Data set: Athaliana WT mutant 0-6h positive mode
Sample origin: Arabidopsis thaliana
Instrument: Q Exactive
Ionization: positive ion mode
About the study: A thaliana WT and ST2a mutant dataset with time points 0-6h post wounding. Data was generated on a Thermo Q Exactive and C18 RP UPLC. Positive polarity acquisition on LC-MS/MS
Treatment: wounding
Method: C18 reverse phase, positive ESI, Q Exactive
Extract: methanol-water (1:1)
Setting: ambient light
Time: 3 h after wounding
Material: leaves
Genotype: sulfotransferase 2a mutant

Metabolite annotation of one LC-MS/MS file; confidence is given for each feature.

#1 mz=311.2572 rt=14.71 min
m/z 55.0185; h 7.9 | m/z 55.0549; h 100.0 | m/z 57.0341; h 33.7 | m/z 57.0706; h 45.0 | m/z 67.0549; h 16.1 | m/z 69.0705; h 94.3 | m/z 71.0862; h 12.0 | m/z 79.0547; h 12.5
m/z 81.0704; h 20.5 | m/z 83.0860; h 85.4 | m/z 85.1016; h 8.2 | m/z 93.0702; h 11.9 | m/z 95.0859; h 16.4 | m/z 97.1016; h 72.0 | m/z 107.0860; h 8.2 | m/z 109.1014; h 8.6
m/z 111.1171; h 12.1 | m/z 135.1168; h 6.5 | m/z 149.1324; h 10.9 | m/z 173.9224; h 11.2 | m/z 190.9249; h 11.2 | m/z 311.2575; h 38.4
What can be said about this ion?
Ion formula C19H35O3+; adduct and structure open. Class: Glycerolipids. (p = 1.00).
Assigned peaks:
55.0185 C3H3O+
55.0549 C4H7+
57.0341 C3H5O+
57.0706 C4H9+
67.0549 C5H7+
69.0705 C5H9+
71.0862 C5H11+
79.0547 C6H7+
81.0704 C6H9+
83.0860 C6H11+
85.1016 C6H13+
93.0702 C7H9+
95.0859 C7H11+
97.1016 C7H13+
107.0860 C8H11+
109.1014 C8H13+
111.1171 C8H15+
135.1168 C10H15+
149.1324 C11H17+
311.2575 C19H35O3+ (precursor)

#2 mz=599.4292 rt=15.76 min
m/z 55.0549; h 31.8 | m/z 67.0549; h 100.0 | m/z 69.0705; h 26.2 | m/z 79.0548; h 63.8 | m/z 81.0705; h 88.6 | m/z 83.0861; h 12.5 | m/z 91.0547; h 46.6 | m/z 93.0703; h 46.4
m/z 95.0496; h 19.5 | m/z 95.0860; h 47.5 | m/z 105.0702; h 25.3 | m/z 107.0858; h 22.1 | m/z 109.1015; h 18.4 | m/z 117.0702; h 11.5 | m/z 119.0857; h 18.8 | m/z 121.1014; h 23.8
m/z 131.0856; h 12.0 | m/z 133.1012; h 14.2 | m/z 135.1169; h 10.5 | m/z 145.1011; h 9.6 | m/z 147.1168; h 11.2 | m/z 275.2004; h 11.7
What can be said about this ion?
The ion is best explained as C37H59O6+.
Assigned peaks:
55.0549 C4H7+
67.0549 C5H7+
69.0705 C5H9+
79.0548 C6H7+
81.0705 C6H9+
83.0861 C6H11+
91.0547 C7H7+
93.0703 C7H9+
95.0496 C6H7O+
95.0860 C7H11+
105.0702 C8H9+
107.0858 C8H11+
109.1015 C8H13+
117.0702 C9H9+
119.0857 C9H11+
121.1014 C9H13+
131.0856 C10H11+
133.1012 C10H13+
135.1169 C10H15+
145.1011 C11H13+
147.1168 C11H15+
275.2004 C18H27O2+

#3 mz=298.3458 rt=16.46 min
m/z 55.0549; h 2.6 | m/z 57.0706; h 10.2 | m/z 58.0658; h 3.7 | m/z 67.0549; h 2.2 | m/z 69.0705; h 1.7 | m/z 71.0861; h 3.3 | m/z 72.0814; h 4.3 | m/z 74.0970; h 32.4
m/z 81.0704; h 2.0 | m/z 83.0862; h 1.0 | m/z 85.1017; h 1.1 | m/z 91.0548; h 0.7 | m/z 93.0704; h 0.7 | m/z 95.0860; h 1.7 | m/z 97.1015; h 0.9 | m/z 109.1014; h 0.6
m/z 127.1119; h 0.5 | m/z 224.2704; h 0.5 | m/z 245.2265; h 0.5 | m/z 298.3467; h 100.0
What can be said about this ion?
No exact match. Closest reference: cetrimonium, CCCCCCCCCCCCCCCC[N+](C)(C)C ([M]+ 284.3312), shifted by +14.0157 (+CH2). That gives C20H44N+. Likely change: one more CH2 (methylated form or homolog). Treat the relationship as a lead only.
Assigned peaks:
55.0549 C4H7+
57.0706 C4H9+
58.0658 C3H8N+
69.0705 C5H9+
71.0861 C5H11+
72.0814 C4H10N+
74.0970 C4H12N+
85.1017 C6H13+
298.3467 C20H44N+ (precursor)

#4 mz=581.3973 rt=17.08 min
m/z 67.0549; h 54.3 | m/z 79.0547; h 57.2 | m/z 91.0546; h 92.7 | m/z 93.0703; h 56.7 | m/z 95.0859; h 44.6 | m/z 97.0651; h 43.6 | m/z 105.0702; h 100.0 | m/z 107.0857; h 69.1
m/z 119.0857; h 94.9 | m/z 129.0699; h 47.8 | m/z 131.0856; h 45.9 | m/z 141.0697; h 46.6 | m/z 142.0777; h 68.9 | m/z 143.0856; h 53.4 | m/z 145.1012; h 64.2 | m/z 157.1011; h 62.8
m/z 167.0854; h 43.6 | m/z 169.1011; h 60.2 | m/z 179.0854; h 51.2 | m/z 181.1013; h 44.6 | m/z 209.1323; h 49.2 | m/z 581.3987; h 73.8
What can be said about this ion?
Tentative composition C40H53O3+. This ion alone may not settle the call. (p = 0.80).
Assigned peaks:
67.0549 C5H7+
79.0547 C6H7+
91.0546 C7H7+
93.0703 C7H9+
95.0859 C7H11+
97.0651 C6H9O+
105.0702 C8H9+
107.0857 C8H11+
119.0857 C9H11+
129.0699 C10H9+
131.0856 C10H11+
141.0697 C11H9+
142.0777 C11H10+•
143.0856 C11H11+
145.1012 C11H13+
157.1011 C12H13+
167.0854 C13H11+
169.1011 C13H13+
179.0854 C14H11+
181.1013 C14H13+
209.1323 C16H17+
581.3987 C40H53O3+ (precursor)
